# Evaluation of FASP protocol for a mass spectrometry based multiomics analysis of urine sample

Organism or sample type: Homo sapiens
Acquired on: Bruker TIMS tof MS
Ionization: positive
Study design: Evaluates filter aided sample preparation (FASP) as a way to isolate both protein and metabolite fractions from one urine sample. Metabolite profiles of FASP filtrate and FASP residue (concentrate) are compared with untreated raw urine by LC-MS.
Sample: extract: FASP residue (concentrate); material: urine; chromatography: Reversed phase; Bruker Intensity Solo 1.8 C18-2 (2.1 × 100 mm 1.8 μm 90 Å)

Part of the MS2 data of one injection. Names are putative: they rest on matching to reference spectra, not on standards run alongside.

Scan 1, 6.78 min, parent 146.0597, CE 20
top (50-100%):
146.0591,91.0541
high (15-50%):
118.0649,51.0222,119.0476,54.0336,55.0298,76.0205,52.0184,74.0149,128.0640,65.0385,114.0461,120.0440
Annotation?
Composition C9H8NO+; not identified further. Confidence 0.91.

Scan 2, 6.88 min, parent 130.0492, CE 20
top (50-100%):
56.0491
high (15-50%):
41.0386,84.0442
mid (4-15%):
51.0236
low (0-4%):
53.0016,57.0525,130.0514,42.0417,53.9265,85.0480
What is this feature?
Composition C5H8NO3+; not identified further. Likely class: Carboxylic acids and derivatives. May be an in-source fragment. Confidence 1.00.

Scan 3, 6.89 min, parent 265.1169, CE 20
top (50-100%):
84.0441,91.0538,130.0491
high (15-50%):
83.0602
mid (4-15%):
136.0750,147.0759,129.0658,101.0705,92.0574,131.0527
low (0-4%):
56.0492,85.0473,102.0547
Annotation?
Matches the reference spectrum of Phenylacetylglutamine. Formula C13H16N2O4, ion [M+H]+, structure NC(=O)CCC(NC(=O)Cc1ccccc1)C(=O)O. Compound class: Organic acids and derivatives / Carboxylic acids and derivatives.

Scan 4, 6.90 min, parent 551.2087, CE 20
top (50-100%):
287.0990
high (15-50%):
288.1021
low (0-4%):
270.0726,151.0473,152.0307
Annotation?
Composition C26H32N4NaO8+; not identified further. Likely class: Carboxylic acids and derivatives. Confidence 0.99.

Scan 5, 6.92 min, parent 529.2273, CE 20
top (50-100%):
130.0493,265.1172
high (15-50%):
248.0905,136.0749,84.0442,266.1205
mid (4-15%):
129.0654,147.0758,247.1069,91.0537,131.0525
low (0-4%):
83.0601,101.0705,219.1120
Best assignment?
Composition C26H33N4O8+; not identified further. Likely class: Carboxylic acids and derivatives. Confidence 1.00.

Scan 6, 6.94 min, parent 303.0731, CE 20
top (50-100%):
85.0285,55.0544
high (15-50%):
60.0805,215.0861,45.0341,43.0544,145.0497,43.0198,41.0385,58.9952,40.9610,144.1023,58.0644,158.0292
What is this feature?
C13H16N2O4, seen as [M+K]+; assigned to Phenylacetylglutamine, NC(=O)CCC(NC(=O)Cc1ccccc1)C(=O)O. Likely class: Carboxylic acids and derivatives. Another ion of the same compound would help confirm this. Confidence 0.92.

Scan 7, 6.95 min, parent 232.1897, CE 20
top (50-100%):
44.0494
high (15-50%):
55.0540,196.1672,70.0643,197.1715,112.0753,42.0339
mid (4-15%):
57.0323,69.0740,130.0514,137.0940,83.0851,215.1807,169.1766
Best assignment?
Composition C12H26NO3+; not identified further. Confidence 0.96.

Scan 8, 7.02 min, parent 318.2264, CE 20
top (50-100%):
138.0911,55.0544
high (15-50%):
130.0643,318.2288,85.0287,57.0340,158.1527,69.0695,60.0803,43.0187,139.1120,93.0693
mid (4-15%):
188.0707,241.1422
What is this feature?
CAR 9:0;O, C16H31NO5, [M+H]+; acylcarnitine by its class-specific fragments.

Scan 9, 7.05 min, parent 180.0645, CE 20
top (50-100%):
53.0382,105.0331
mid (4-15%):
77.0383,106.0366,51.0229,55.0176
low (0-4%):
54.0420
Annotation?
Composition C9H10NO3+; not identified further. Likely class: Benzene and substituted derivatives. Confidence 1.00.

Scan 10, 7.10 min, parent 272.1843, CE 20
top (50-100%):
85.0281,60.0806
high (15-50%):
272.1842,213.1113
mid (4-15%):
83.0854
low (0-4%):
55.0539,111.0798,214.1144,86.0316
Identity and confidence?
acylcarnitine; CAR 7:1; C14H25NO4; [M+H]+.

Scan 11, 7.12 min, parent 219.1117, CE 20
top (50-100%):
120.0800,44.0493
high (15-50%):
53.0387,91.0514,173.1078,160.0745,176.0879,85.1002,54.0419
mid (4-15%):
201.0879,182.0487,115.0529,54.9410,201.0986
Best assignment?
Composition C12H15N2O2+; not identified further. Confidence 0.96.

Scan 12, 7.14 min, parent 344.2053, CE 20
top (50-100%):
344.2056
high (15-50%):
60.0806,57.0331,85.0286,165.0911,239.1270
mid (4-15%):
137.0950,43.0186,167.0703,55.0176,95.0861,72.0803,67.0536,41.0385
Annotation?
Lipid: CAR 10:2;O2 (C17H29NO6, [M+H]+).

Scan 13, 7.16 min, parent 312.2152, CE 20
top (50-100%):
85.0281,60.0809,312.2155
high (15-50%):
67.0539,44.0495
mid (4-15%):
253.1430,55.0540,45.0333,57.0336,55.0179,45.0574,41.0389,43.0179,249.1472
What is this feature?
[M+H]+ of CAR 10:2, C17H29NO4 (rule-based lipid annotation).

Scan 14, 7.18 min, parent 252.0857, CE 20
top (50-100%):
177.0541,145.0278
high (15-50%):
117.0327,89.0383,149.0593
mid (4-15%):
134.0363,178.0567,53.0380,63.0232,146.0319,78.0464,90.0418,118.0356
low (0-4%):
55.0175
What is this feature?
Composition C12H14NO5+; not identified further. Confidence 0.99.

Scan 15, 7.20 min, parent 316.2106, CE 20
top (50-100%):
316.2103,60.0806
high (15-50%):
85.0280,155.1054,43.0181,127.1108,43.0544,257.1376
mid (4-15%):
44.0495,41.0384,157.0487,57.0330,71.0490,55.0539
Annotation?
Lipid: CAR 9:1;O (C16H29NO5, [M+H]+).

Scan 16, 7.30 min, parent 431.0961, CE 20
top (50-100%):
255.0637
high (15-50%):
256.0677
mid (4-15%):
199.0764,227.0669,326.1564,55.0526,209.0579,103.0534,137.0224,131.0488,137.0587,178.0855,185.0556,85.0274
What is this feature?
Composition C21H19O10+; not identified further. Confidence 0.94.

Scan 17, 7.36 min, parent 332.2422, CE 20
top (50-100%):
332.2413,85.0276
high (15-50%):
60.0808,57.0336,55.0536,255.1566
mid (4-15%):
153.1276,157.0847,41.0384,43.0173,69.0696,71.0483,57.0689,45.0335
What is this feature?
Lipid: CAR 10:0;O (C17H33NO5, [M+H]+).

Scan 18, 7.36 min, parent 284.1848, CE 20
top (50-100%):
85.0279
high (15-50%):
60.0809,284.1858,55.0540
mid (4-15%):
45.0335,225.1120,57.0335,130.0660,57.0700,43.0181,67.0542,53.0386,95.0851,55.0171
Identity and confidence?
acylcarnitine; CAR 8:2; C15H25NO4; [M+H]+.

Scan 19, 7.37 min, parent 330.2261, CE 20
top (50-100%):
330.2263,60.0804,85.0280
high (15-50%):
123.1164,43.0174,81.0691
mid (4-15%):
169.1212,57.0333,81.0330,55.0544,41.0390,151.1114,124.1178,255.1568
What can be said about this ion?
Lipid: CAR 10:1;O (C17H31NO5, [M+H]+).

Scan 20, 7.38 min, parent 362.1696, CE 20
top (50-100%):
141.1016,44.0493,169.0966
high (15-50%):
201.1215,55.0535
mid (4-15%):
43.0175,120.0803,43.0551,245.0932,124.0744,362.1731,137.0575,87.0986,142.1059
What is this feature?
Ion formula probably C18H24N3O5+. Confidence 0.57.
